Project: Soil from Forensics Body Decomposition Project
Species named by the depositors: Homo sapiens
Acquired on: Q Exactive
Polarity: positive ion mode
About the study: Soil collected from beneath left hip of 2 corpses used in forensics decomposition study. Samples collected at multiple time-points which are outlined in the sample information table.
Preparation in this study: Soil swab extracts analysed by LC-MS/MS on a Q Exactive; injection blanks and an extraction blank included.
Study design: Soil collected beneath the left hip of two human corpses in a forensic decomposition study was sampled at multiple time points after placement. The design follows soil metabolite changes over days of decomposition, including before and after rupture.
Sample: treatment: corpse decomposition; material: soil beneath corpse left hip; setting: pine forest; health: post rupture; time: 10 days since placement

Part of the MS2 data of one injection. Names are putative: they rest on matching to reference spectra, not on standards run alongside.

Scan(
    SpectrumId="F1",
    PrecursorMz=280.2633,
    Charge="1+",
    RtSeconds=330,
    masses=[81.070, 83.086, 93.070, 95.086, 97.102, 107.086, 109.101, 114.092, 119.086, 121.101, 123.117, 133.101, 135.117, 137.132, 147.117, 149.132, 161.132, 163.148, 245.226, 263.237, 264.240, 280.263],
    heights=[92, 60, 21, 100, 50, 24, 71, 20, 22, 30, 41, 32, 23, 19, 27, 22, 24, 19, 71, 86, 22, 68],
    assignment=["C6H9+", "C6H11+", "C7H9+", "C7H11+", "C7H13+", "C8H11+", "C8H13+", "C6H12NO+", "C9H11+", "", "C9H15+", "", "", "C10H17+", "", "C11H17+", "", "C12H19+", "C18H29+ (loss of H2O + NH3)", "C18H31O+ (loss of NH3)", "", "C18H34NO+ (precursor)"]
)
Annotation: Composition C18H34NO+; not identified further. Likely class: Fatty Acyls. Estimated probability 0.99.

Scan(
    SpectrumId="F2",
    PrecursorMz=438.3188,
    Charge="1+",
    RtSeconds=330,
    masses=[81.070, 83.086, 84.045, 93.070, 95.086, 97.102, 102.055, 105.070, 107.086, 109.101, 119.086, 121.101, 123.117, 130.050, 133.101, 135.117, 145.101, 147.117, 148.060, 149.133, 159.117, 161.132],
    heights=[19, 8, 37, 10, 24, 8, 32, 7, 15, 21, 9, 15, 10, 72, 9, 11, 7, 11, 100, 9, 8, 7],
    assignment=["C6H9+", "C6H11+", "C4H6NO+", "C7H9+", "C7H11+", "C7H13+", "C4H8NO2+", "C8H9+", "C8H11+", "C8H13+", "C9H11+", "", "C9H15+", "C5H8NO3+", "", "", "", "", "C5H10NO4+", "C11H17+", "", "C12H17+"]
)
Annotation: Likely formula C25H43NO5 ([M+H]+, ion C25H44NO5+). Estimated probability 0.94.

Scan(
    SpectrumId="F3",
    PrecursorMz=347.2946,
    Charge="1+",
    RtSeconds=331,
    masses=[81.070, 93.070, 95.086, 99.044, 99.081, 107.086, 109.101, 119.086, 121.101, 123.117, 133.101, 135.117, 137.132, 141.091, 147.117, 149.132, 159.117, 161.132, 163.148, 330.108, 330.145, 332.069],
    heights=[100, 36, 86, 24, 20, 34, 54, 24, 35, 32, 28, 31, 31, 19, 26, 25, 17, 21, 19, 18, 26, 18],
    assignment=["C6H9+", "C7H9+", "C7H11+", "C5H7O2+", "C6H11O+", "C8H11+", "C8H13+", "C9H11+", "", "C9H15+", "", "", "C10H17+", "C8H13O2+", "", "C11H17+", "", "C12H17+", "C12H19+", "", "", ""]
)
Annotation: Composition C23H39O2+; not identified further. Estimated probability 0.99.

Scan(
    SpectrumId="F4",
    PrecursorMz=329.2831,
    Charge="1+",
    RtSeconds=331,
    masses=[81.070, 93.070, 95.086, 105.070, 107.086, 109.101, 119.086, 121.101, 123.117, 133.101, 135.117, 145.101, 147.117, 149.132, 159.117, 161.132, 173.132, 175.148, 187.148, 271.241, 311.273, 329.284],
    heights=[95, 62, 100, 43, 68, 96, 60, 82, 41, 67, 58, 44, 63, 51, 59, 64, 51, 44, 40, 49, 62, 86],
    assignment=["C6H9+", "C7H9+", "C7H11+", "C8H9+", "C8H11+", "C8H13+", "C9H11+", "", "C9H15+", "", "", "", "", "C11H17+", "", "C12H17+", "C13H17+", "C13H19+", "C14H19+", "C20H31+ (loss of C3H6O)", "C23H35+ (loss of H2O)", "C23H37O+ (precursor)"]
)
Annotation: Composition C23H37O+; not identified further. Estimated probability 0.92.

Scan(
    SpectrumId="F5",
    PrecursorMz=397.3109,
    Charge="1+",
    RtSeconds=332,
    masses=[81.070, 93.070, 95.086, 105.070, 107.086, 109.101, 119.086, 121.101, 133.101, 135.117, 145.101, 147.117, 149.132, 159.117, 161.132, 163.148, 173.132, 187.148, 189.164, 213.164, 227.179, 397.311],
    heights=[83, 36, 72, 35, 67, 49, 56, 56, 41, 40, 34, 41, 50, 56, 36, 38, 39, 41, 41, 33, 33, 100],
    assignment=["C6H9+", "C7H9+", "C7H11+", "C8H9+", "C8H11+", "C8H13+", "C9H11+", "", "", "", "", "", "C11H17+", "", "C12H17+", "C12H19+", "C13H17+", "C14H19+", "C14H21+", "C16H21+", "C17H23+", "C27H41O2+ (precursor)"]
)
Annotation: Composition C27H41O2+; not identified further. Likely class: Steroids and steroid derivatives. Estimated probability 1.00.
Chance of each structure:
  3beta,7alpha-Dihydroxy-5-cholestenoate, CC(CCCC(C)C1CCC2C3C(O)C=C4CC(O)CCC4(C)C3CCC12C)C(=O)O as [M+H-2H2O]+, p=0.22
  CC(CCCC(C)C1CCC2C3C=CC4=CC(O)CCC4(C)C3CCC12C)C(=O)O as [M+H-H2O]+, p=0.04
  3beta,4beta-dihydroxycholest-5-en-26-oate, CC(CCCC(C)C1CCC2C3CC=C4C(O)C(O)CCC4(C)C3CCC12C)C(=O)O as [M+H-2H2O]+, p=0.04
  none of these, p=0.70

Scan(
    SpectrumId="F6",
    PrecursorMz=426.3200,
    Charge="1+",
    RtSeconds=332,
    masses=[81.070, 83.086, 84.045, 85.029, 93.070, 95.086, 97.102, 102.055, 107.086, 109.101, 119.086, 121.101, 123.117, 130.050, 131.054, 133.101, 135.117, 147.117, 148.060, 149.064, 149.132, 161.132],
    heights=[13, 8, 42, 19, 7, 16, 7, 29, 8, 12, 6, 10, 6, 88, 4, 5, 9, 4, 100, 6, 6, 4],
    assignment=["C6H9+", "C6H11+", "C4H6NO+", "C4H5O2+", "C7H9+", "C7H11+", "C7H13+", "C4H8NO2+", "C8H11+", "C8H13+", "C9H11+", "", "C9H15+", "C5H8NO3+", "", "", "", "", "C5H10NO4+", "", "C11H17+", ""]
)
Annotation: Likely formula C24H43NO5 ([M+H]+, ion C24H44NO5+). Likely class: Carboxylic acids and derivatives. Estimated probability 0.94.

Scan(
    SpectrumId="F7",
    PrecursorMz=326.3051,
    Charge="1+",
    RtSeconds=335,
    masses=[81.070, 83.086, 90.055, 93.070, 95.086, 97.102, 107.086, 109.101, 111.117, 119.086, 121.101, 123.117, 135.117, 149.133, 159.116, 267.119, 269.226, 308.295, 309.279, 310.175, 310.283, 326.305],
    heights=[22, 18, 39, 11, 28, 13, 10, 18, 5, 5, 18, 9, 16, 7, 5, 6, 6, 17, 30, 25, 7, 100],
    assignment=["C6H9+", "C6H11+", "C3H8NO2+", "C7H9+", "C7H11+", "C7H13+", "C8H11+", "C8H13+", "C8H15+", "C9H11+", "", "C9H15+", "", "C11H17+", "", "", "", "C20H38NO+ (loss of H2O)", "C20H37O2+ (loss of NH3)", "", "", "C20H40NO2+ (precursor)"]
)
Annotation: Composition C20H40NO2+; not identified further. Estimated probability 1.00.

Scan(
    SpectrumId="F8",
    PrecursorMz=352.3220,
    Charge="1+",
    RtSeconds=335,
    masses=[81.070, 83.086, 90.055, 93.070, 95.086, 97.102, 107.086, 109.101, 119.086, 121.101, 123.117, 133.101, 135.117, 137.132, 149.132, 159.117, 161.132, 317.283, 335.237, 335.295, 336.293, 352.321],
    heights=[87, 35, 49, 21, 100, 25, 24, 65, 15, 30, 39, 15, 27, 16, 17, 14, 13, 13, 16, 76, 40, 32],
    assignment=["C6H9+", "C6H11+", "", "C7H9+", "C7H11+", "C7H13+", "C8H11+", "C8H13+", "C9H11+", "", "C9H15+", "", "", "C10H17+", "C11H17+", "", "C12H17+", "C22H37O+ (loss of H2O + NH3)", "", "C22H39O2+ (loss of NH3)", "", "C22H42NO2+ (precursor)"]
)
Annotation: Composition C22H42NO2+; not identified further. Estimated probability 1.00.

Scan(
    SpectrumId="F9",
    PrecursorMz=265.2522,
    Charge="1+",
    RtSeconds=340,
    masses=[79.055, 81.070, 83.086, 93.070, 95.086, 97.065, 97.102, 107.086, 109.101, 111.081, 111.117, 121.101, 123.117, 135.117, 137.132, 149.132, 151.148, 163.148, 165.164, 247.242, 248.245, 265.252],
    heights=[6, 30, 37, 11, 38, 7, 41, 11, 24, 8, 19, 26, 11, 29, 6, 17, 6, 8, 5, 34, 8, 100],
    assignment=["C6H7+", "C6H9+", "C6H11+", "C7H9+", "C7H11+", "C6H9O+", "C7H13+", "C8H11+", "C8H13+", "C7H11O+", "C8H15+", "", "C9H15+", "", "C10H17+", "C11H17+", "C11H19+", "C12H19+", "C12H21+", "C18H31+ (loss of H2O)", "", "C18H33O+ (precursor)"]
)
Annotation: Composition C18H33O+; not identified further. Estimated probability 1.00.

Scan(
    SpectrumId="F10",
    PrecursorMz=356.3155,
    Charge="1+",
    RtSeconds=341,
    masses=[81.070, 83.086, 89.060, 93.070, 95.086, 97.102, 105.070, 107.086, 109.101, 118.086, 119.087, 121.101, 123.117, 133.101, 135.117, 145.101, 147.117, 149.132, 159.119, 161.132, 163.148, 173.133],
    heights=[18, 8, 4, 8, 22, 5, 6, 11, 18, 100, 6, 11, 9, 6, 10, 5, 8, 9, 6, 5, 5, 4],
    assignment=["C6H9+", "C6H11+", "", "C7H9+", "C7H11+", "C7H13+", "", "C8H11+", "C8H13+", "C5H12NO2+", "", "", "C9H15+", "", "", "", "", "C11H17+", "", "", "C12H19+", ""]
)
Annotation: [M+H]+ of C21H41NO3; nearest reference OC(=O)C(NC(=O)CCCCCCCCCCCCCCC)C(C)C, or a close isomer. Branching and double-bond position are not determined by this spectrum.

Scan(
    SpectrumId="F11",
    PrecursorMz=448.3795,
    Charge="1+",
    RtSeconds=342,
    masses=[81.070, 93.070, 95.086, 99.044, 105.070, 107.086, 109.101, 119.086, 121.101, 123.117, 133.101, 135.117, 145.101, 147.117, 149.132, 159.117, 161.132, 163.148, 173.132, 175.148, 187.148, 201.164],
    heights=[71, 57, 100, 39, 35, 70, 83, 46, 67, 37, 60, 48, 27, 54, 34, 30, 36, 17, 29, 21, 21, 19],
    assignment=["C6H9+", "C7H9+", "C7H11+", "C5H7O2+", "C8H9+", "C8H11+", "C8H13+", "C9H11+", "", "C9H15+", "", "", "", "", "C11H17+", "", "C12H17+", "C12H19+", "C13H17+", "C13H19+", "C14H19+", "C15H21+"]
)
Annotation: Likely formula C28H46O3 ([M+NH4]+, ion C28H50NO3+). Estimated probability 0.90.

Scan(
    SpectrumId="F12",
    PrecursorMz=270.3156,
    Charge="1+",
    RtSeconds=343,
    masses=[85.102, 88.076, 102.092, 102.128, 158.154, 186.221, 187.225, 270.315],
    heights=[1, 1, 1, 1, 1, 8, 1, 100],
    assignment=["C6H13+", "", "", "C6H16N+", "", "C12H28N+ (loss of C6H12)", "", "C18H40N+ (precursor)"]
)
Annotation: Composition C18H40N+; not identified further. Likely class: Organonitrogen compounds. Estimated probability 1.00.

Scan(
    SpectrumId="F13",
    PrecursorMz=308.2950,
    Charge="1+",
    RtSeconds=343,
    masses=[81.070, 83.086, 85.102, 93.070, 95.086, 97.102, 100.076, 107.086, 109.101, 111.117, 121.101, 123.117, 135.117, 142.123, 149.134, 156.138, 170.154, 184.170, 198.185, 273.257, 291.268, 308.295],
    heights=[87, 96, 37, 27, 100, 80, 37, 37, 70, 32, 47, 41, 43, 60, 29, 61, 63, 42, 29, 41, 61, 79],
    assignment=["C6H9+", "C6H11+", "C6H13+", "C7H9+", "C7H11+", "C7H13+", "C5H10NO+", "C8H11+", "C8H13+", "C8H15+", "", "C9H15+", "", "C8H16NO+", "", "C9H18NO+", "C10H20NO+", "C11H22NO+", "C12H24NO+", "C20H33+ (loss of H2O + NH3)", "C20H35O+ (loss of NH3)", "C20H38NO+ (precursor)"]
)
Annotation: Composition C20H38NO+; not identified further. Estimated probability 1.00.

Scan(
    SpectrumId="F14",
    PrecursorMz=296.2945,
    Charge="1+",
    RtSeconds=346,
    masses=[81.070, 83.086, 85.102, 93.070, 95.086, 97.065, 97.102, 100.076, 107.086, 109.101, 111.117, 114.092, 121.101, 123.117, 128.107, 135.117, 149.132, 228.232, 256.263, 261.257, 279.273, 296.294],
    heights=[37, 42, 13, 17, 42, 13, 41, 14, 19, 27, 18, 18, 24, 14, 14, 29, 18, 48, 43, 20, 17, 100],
    assignment=["C6H9+", "C6H11+", "C6H13+", "C7H9+", "C7H11+", "C6H9O+", "C7H13+", "C5H10NO+", "C8H11+", "C8H13+", "C8H15+", "C6H12NO+", "", "C9H15+", "C7H14NO+", "", "C11H17+", "C14H30NO+ (loss of C5H8)", "C16H34NO+ (loss of C3H4)", "C19H33+ (loss of H2O + NH3)", "", "C19H38NO+ (precursor)"]
)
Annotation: Likely formula C19H37NO ([M+H]+, ion C19H38NO+). Estimated probability 0.70.

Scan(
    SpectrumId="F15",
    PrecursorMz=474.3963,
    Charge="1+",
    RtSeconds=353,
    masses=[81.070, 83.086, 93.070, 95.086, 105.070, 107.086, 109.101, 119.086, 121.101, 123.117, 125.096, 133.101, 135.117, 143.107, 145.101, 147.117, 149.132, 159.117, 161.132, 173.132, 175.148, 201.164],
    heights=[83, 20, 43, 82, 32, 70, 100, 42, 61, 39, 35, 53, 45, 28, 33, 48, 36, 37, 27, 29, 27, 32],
    assignment=["C6H9+", "C6H11+", "C7H9+", "C7H11+", "C8H9+", "C8H11+", "C8H13+", "C9H11+", "", "C9H15+", "C8H13O+", "", "", "C8H15O2+", "", "", "C11H17+", "", "C12H17+", "C13H17+", "C13H19+", "C15H21+"]
)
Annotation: Composition C30H52NO3+; not identified further. Likely class: Prenol lipids. Estimated probability 1.00.

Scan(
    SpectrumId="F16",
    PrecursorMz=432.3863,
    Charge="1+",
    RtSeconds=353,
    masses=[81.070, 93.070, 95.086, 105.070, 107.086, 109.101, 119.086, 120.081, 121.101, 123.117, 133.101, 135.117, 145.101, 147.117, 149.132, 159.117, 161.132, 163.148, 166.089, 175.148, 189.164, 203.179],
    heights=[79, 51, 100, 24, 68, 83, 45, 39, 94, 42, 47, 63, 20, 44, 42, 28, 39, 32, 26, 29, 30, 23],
    assignment=["C6H9+", "C7H9+", "C7H11+", "C8H9+", "C8H11+", "C8H13+", "C9H11+", "", "", "C9H15+", "", "", "", "", "C11H17+", "", "C12H17+", "C12H19+", "", "C13H19+", "C14H21+", "C15H23+"]
)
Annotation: Composition C28H50NO2+; not identified further. Estimated probability 0.93.

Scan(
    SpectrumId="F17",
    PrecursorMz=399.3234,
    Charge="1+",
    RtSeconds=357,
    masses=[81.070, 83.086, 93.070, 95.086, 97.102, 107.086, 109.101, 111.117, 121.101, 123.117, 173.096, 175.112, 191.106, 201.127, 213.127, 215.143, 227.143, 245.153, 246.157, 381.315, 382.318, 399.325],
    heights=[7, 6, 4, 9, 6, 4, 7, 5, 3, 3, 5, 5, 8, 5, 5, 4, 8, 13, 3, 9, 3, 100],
    assignment=["C6H9+", "C6H11+", "C7H9+", "C7H11+", "C7H13+", "C8H11+", "C8H13+", "C8H15+", "", "C9H15+", "C12H13O+", "C12H15O+", "C12H15O2+", "C14H17O+", "C15H17O+", "C15H19O+", "C16H19O+", "C16H21O2+", "", "C27H41O+ (loss of H2O)", "", "C27H43O2+ (precursor)"]
)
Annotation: Best ion formula, uncertain: C27H43O2+. Estimated probability 0.79.
Chance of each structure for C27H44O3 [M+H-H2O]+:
  Calcitriol, C=C1C(=CC=C2CCCC3(C)C2CCC3C(C)CCCC(C)(C)O)CC(O)CC1O, p=0.16
  Secalciferol, C=C1CCC(O)CC1=CC=C1CCCC2(C)C1CCC2C(C)CCC(O)C(C)(C)O, p=0.05
  none of these, p=0.79

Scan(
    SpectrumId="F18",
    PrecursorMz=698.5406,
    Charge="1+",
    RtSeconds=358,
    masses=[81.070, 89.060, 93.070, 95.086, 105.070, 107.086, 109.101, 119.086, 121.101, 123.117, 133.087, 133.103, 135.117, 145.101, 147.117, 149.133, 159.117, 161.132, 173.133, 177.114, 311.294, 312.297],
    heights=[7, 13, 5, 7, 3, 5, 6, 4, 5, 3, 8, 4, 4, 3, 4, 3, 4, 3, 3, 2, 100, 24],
    assignment=["C6H9+", "C4H9O2+", "C7H9+", "C7H11+", "", "C8H11+", "C8H13+", "", "", "", "", "", "", "", "", "", "", "", "", "", "C20H39O2+", ""]
)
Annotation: Likely formula C36H72O11 ([M+NH4]+, ion C36H76NO11+). Likely class: Fatty Acyls. Estimated probability 0.92.
Chance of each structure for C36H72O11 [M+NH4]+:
  CCCCCCCCCCCCCCCCCC(=O)OCCOCCOCCOCCOCCOCCOCCOCCOCCO, p=0.48
  none of these, p=0.52

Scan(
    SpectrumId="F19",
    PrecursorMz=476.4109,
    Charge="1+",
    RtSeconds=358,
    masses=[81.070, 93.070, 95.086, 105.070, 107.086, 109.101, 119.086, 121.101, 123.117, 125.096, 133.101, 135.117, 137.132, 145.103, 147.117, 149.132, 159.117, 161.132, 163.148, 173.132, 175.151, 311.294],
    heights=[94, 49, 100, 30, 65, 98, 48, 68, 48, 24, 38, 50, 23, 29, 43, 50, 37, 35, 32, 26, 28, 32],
    assignment=["C6H9+", "C7H9+", "C7H11+", "C8H9+", "C8H11+", "C8H13+", "C9H11+", "", "C9H15+", "C8H13O+", "", "", "C10H17+", "", "", "C11H17+", "", "C12H17+", "C12H19+", "C13H17+", "", "C20H39O2+"]
)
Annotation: Likely formula C30H50O3 ([M+NH4]+, ion C30H54NO3+). Estimated probability 0.91.

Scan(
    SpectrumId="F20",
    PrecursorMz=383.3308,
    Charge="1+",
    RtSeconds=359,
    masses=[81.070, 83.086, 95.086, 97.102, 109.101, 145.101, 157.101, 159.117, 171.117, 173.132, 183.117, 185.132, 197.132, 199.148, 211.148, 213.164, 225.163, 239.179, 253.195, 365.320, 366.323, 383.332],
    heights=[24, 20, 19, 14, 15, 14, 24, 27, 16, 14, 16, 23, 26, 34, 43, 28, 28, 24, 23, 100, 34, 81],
    assignment=["C6H9+", "C6H11+", "C7H11+", "C7H13+", "C8H13+", "", "C12H13+", "", "C13H15+", "C13H17+", "C14H15+", "C14H17+", "C15H17+", "C15H19+", "C16H19+", "C16H21+", "C17H21+", "C18H23+", "C19H25+", "C27H41+ (loss of H2O)", "", "C27H43O+ (precursor)"]
)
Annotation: Composition C27H43O+; not identified further. Likely class: Steroids and steroid derivatives. Estimated probability 1.00.

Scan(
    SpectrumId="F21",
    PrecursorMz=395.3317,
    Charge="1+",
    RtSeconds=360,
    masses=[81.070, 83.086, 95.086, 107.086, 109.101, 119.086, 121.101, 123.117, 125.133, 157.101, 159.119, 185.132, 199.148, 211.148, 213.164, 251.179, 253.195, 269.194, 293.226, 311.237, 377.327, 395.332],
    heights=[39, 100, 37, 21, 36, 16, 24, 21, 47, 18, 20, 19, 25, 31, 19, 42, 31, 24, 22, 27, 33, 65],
    assignment=["C6H9+", "C6H11+", "C7H11+", "C8H11+", "C8H13+", "C9H11+", "", "C9H15+", "C9H17+", "C12H13+", "", "C14H17+", "C15H19+", "C16H19+", "C16H21+", "C19H23+", "C19H25+", "", "C22H29+", "C22H31O+ (loss of C6H12)", "", "C28H43O+ (precursor)"]
)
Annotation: Composition C28H43O+; not identified further. Likely class: Steroids and steroid derivatives. Estimated probability 1.00.

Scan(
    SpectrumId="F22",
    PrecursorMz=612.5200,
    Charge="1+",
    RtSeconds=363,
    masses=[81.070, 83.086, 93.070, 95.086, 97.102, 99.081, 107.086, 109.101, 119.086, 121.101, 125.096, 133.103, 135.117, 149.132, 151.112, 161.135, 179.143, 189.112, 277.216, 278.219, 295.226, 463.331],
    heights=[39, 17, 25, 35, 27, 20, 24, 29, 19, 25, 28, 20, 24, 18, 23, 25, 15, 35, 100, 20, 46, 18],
    assignment=["C6H9+", "C6H11+", "C7H9+", "C7H11+", "C7H13+", "C6H11O+", "C8H11+", "C8H13+", "C9H11+", "", "C8H13O+", "", "", "C11H17+", "C10H15O+", "", "C12H19O+", "C9H17O4+", "C18H29O2+", "", "C18H31O3+", ""]
)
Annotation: Likely formula C36H66O6 ([M+NH4]+, ion C36H70NO6+). Estimated probability 0.93.

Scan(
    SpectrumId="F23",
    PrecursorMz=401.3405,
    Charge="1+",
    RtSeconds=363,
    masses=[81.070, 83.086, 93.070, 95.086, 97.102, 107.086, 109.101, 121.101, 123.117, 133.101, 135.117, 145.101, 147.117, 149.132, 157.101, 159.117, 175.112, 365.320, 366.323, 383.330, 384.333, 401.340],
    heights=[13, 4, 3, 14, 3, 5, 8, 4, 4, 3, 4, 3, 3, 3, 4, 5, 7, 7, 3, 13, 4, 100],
    assignment=["C6H9+", "C6H11+", "C7H9+", "C7H11+", "", "C8H11+", "C8H13+", "", "C9H15+", "", "", "", "", "C11H17+", "C12H13+", "", "C12H15O+", "C27H41+ (loss of 2 H2O)", "", "C27H43O+ (loss of H2O)", "", "C27H45O2+ (precursor)"]
)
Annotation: [M+H]+, C27H44O2, C12(C)CCC(O)CC1=CC(=O)C1C2CCC2(C)C(C(C)CCCC(C)C)CCC12, 7-Oxocholesterol [level 2] Alternative with the same formula: Calcidiol (C=C1CCC(O)CC1=CC=C1CCCC2(C)C1CCC2C(C)CCCC(C)(C)O). Belongs to Lipids and lipid-like molecules > Steroids and steroid derivatives.

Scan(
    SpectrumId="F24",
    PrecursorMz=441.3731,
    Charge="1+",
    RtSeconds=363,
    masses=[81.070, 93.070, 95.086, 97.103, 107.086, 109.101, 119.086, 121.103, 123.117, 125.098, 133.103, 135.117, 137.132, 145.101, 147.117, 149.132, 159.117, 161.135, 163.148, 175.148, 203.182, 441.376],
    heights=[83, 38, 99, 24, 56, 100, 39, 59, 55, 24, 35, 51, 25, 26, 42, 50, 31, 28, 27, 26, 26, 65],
    assignment=["C6H9+", "C7H9+", "C7H11+", "", "C8H11+", "C8H13+", "C9H11+", "", "C9H15+", "", "", "", "C10H17+", "", "", "C11H17+", "", "", "C12H19+", "C13H19+", "", "C30H49O2+ (precursor)"]
)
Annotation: Composition C30H49O2+; not identified further. Likely class: Prenol lipids. Estimated probability 1.00.
Chance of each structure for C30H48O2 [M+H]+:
  allobetulone, CC1(C)CCC23CCC4(C)C(CCC5C6(C)CCC(=O)C(C)(C)C6CCC54C)C2C1OC3, p=0.08
  Betulinaldehyde, C=C(C)C1CCC2(C=O)CCC3(C)C(CCC4C5(C)CCC(O)C(C)(C)C5CCC43C)C12, p=0.04
  CC1(C)CCC23CCC4(C)C(CCC5C6(C)C(=O)CCC(C)(C)C6CCC54C)C2C1OC3, p=0.04
  C=C(C=O)C1CCC2(C)CCC3(C)C(CCC4C5(C)CCC(O)C(C)(C)C5CCC43C)C12, p=0.03
  none of these, p=0.81

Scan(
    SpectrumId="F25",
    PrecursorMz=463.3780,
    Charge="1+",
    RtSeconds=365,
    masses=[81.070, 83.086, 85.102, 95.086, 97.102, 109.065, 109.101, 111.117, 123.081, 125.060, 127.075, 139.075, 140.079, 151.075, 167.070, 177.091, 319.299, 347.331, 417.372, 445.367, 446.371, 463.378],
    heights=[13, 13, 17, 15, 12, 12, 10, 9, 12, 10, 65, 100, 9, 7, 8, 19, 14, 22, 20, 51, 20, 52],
    assignment=["C6H9+", "C6H11+", "C6H13+", "C7H11+", "C7H13+", "C7H9O+", "C8H13+", "C8H15+", "C8H11O+", "C7H9O2+", "C7H11O2+", "C8H11O2+", "", "C9H11O2+", "C9H11O3+", "C11H13O2+", "C22H39O+", "C24H43O+", "C28H49O2+ (loss of CH2O2)", "C29H49O3+ (loss of H2O)", "", "C29H51O4+ (precursor)"]
)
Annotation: Composition C29H51O4+; not identified further. Estimated probability 0.99.
